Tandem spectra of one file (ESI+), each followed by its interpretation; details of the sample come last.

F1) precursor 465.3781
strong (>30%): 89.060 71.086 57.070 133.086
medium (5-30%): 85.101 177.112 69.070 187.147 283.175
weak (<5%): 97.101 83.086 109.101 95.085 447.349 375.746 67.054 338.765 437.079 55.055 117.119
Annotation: Likely formula C25H52O7 ([M+H]+, ion C25H53O7+). Class: Organooxygen compounds. tR 7.0 min.
Structure candidates for C25H52O7 [M+H]+, most likely first: 30% CCCCCCCCCCCCCOCCOCCOCCOCCOCCOCCO; 12% CC(C)CCCCCCCCCCOCCOCCOCCOCCOCCOCCO; 58% none of these

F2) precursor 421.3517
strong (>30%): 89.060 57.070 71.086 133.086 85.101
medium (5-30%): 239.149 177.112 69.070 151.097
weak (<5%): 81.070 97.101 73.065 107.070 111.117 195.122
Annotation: Likely formula C23H48O6 ([M+H]+, ion C23H49O6+). Class: Organooxygen compounds. tR 7.0 min.
Structure candidates for C23H48O6 [M+H]+, most likely first: 48% 2-[2-[2-[2-(2-tridecoxyethoxy)ethoxy]ethoxy]ethoxy]ethanol, CCCCCCCCCCCCCOCCOCCOCCOCCOCCO; 52% none of these

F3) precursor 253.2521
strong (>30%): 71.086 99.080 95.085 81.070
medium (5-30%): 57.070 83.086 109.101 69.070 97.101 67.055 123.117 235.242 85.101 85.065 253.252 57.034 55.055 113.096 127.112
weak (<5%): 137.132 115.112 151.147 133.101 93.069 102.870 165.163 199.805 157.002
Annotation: Fragments: 99.080 C6H11O+, 95.085 C7H11+, 81.070 C6H9+, 71.086 C5H11+. Ion formula C17H33O+; adduct and structure open. tR 7.1 min.

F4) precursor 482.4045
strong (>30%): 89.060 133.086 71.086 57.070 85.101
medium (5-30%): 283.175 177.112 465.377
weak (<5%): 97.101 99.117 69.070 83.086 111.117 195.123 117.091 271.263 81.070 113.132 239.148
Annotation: Main product ions: 283.175 C12H27O7+, 85.101 C6H13+, 71.086 C5H11+, 57.070 C4H9+. Likely formula C25H52O7 ([M+NH4]+, ion C25H56NO7+). Class: Organooxygen compounds. tR 7.1 min.
Structure candidates for C25H52O7 [M+NH4]+, most likely first: 30% CCCCCCCCCCCCCOCCOCCOCCOCCOCCOCCO; 11% CC(C)CCCCCCCCCCOCCOCCOCCOCCOCCOCCO; 59% none of these

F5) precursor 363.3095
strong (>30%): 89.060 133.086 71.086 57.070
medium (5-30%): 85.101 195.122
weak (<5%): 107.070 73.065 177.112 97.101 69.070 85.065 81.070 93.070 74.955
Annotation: Fragment formulas: 195.122 C8H19O5+, 85.101 C6H13+, 71.086 C5H11+, 57.070 C4H9+. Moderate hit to 3,6,9,12-Tetraoxatetracosan-1-ol, C(COCCOCCOCCCCCCCCCCCC)OCCO; C20H42O5 as [M+H]+. The formula is firmer than the structure. Chain, branch and double-bond positions are not determined. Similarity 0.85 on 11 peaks. tR 7.1 min.

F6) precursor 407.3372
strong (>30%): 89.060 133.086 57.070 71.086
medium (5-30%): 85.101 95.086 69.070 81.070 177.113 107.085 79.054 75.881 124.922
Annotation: Tentative: Laureth-5 (C22H46O6, [M+H]+), CCCCCCCCCCCCOCCOCCOCCOCCOCCO, or a close isomer. Branching and double-bond position are not determined by this spectrum. Class: Organooxygen compounds. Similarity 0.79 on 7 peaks. tR 7.1 min.

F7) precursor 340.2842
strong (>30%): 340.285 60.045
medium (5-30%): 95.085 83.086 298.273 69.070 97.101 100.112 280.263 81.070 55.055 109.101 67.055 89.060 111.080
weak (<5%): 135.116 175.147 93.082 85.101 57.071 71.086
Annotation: Ion formula C20H38NO3+; adduct and structure open. tR 7.1 min.

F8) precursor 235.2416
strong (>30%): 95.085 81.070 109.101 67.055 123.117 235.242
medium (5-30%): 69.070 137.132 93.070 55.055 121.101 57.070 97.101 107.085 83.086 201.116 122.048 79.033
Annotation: Ion formula C17H31+; adduct and structure open. tR 7.2 min.
Structure candidates, most likely first: 14% heptadeca-8,10-dien-7-ol, CCCCCCC=CC=CC(O)CCCCCC as [M+H-H2O]+; 14% heptadeca-9,11-dien-8-ol, CCCCCC=CC=CC(O)CCCCCCC as [M+H-H2O]+; 13% heptadeca-7,9-dien-6-ol, CCCCCCCC=CC=CC(O)CCCCC as [M+H-H2O]+; 8% 3Z,6Z,9Z-Heptadecatriene, CCC=CCC=CCC=CCCCCCCC as [M+H]+; 51% none of these

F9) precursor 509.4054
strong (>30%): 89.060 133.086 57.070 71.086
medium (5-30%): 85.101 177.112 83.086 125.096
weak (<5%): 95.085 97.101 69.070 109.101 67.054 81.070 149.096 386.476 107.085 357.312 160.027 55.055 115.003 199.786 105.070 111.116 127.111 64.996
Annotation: Ion formula C27H57O8+; adduct and structure open. Class: Organooxygen compounds. tR 7.2 min.

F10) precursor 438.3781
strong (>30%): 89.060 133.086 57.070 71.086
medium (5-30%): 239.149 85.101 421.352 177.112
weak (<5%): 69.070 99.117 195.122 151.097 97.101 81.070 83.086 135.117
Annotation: Fragments: 239.149 C10H23O6+, 71.086 C5H11+, 57.070 C4H9+. Likely formula C23H48O6 ([M+NH4]+, ion C23H52NO6+). Class: Organooxygen compounds. tR 7.2 min.
Structure candidates for C23H48O6 [M+NH4]+, most likely first: 30% 2-[2-[2-[2-(2-tridecoxyethoxy)ethoxy]ethoxy]ethoxy]ethanol, CCCCCCCCCCCCCOCCOCCOCCOCCOCCO; 70% none of these

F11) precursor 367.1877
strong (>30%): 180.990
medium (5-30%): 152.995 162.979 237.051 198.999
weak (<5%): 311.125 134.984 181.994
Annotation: Likely formula C16H31O7P ([M+H]+, ion C16H32O7P+). Class: Organic phosphonic acids and derivatives. tR 7.3 min.
Structure candidates for C16H31O7P [M+H]+, most likely first: 7% CCCCOC(=O)CC(C(=O)O)P(=O)(OCCCC)OCCCC (in silico); 5% CCCCOC(=O)CC(C(=O)OCCCC)P(=O)(OCC)OCC (in silico); 88% none of these

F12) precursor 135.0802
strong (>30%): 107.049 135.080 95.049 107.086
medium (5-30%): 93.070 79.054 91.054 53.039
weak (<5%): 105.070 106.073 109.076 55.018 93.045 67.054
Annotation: Ion formula C9H11O+; adduct and structure open. Class: Phenol ethers. tR 7.4 min.

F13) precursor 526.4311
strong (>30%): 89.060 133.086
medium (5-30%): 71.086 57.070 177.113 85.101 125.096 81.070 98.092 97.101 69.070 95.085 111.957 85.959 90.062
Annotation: Main product ions: 125.096 C8H13O+, 85.101 C6H13+, 71.086 C5H11+, 57.070 C4H9+. Likely formula C27H56O8 ([M+NH4]+, ion C27H60NO8+). Class: Organooxygen compounds. tR 7.5 min.
Structure candidates for C27H56O8 [M+NH4]+, most likely first: 30% CCCCCCCCCCCCCOCCOCCOCCOCCOCCOCCOCCO; 6% CC(C)CCCCCCCCCCOCCOCCOCCOCCOCCOCCOCCO; 64% none of these

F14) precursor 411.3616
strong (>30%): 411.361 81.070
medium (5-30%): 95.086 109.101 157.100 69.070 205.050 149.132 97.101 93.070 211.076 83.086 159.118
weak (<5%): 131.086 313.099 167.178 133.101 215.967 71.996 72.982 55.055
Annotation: Ion formula C29H47O+; adduct and structure open. Class: Steroids and steroid derivatives. tR 7.7 min.
Structure candidates, most likely first: 6% CCC(CCC(C)C1CCC2C3C(=O)C=C4CC(O)CCC4(C)C3CCC12C)C(C)C as [M+H-H2O]+; 5% 6alpha-hydroxystigmast-4-en-3-one, CCC(CCC(C)C1CCC2C3CC(O)C4=CC(=O)CCC4(C)C3CCC12C)C(C)C as [M+H-H2O]+; 5% CCC(CCC(C)C1CCC2C3CC(=O)C4=CC=CCC4(C)C3CCC12C)C(C)C as [M+H]+; 84% none of these

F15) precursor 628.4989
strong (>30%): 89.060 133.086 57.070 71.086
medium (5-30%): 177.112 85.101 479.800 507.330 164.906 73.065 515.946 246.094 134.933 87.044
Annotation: Likely formula C32H66O10 ([M+NH4]+, ion C32H70NO10+). Class: Organooxygen compounds. tR 7.8 min.
Structure candidates for C32H66O10 [M+NH4]+, most likely first: 50% CCCCCCCCCCCCCCOCCOCCOCCOCCOCCOCCOCCOCCOCCO; 50% none of these

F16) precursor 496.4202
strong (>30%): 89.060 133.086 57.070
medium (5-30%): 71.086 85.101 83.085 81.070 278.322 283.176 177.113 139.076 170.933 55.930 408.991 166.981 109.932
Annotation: Likely formula C26H54O7 ([M+NH4]+, ion C26H58NO7+). Class: Organooxygen compounds. tR 7.8 min.
Structure candidates for C26H54O7 [M+NH4]+, most likely first: 52% 3,6,9,12,15,18-Hexaoxadotriacontan-1-ol, CCCCCCCCCCCCCCOCCOCCOCCOCCOCCOCCO; 48% none of these

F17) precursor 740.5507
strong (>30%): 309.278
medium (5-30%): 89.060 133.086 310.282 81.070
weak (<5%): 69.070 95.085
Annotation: Likely formula C38H74O12 ([M+NH4]+, ion C38H78NO12+). Class: Fatty Acyls. tR 8.2 min.
Structure candidates for C38H74O12 [M+NH4]+, most likely first: 22% CCCCCCCCC=CCCCCCCCC(=O)OCCOCCOCCOCCOCCOCCOCCOCCOCCOCCO (in silico); 78% none of these

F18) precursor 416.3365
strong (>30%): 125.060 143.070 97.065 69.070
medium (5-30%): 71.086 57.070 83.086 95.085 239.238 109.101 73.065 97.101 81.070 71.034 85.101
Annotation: Ion formula C23H46NO5+; adduct and structure open. tR 8.3 min.

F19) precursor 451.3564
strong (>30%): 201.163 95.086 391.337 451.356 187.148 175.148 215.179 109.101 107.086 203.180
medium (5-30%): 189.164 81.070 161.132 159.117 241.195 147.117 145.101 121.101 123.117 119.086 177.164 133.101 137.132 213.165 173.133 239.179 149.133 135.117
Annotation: Neutral formula C31H48O3 ([M+H-H2O]+); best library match methyl betulonate, SMILES C=C(C)C1CCC2(C(=O)OC)CCC3(C)C(CCC4C5(C)CCC(=O)C(C)(C)C5CCC43C)C12. A positional isomer or stereoisomer could give the same spectrum. Compound class: Lipids and lipid-like molecules / Prenol lipids. tR 8.7 min.

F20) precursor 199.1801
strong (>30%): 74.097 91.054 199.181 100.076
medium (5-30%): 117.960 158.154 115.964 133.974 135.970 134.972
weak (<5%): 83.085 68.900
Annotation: Likely formula C11H22N2O ([M+H]+, ion C11H23N2O+). Class: Organic carbonic acids and derivatives. tR 8.7 min.
Structure candidates for C11H22N2O [M+H]+, most likely first: 38% 3-cyclohexyl-1,1-diethylurea, CCN(CC)C(=O)NC1CCCCC1; 62% none of these

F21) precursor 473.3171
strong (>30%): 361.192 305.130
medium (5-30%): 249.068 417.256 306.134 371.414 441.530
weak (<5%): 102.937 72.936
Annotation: Main product ions: 417.256 C25H38O3P+, 361.192 C21H30O3P+, 305.130 C17H22O3P+, 249.068 C13H14O3P+. Likely formula C29H45O3P ([M+H]+, ion C29H46O3P+). Class: Benzene and substituted derivatives. tR 9.1 min.
Structure candidates for C29H45O3P [M+H]+, most likely first: 25% CC(C)(C)c1ccc(OP(C)(=O)Oc2ccc(C(C)(C)C)cc2C(C)(C)C)c(C(C)(C)C)c1; 14% bis(2,4-ditert-butylphenyl) methyl phosphite, COP(Oc1ccc(C(C)(C)C)cc1C(C)(C)C)Oc1ccc(C(C)(C)C)cc1C(C)(C)C; 11% Cc1cc(C(C)(C)C)c(OP(O)Oc2ccc(C(C)(C)C)cc2C(C)(C)C)c(C(C)(C)C)c1; 50% none of these

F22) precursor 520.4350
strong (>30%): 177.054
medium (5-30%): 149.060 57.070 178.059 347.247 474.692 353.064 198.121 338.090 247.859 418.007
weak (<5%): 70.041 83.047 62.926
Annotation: Peaks explained: 177.054 C10H9O3+, 149.060 C9H9O2+, 57.070 C4H9+. Ion formula C32H58NO4+; adduct and structure open. Class: Cinnamic acids and derivatives. tR 10.1 min.
Structure candidates for C32H54O4 [M+NH4]+, most likely first: 22% Docosyl trans-ferulate, CCCCCCCCCCCCCCCCCCCCCCOC(=O)C=Cc1ccc(O)c(OC)c1; 78% none of these

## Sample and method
Organism or sample type: Homo sapiens
MS platform: Q Exactive
Study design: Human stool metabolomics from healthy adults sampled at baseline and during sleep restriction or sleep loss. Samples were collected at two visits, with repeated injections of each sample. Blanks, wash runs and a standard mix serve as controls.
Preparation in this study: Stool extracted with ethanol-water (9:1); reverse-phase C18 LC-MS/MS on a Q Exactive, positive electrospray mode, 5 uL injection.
This injection: treatment: sleep restriction/sleep loss; extract: ethanol-water (9:1); method: C18 reverse phase, positive mode, Q Exactive; time: visit 2; material: stool
Dataset: ONR Primary - Stool
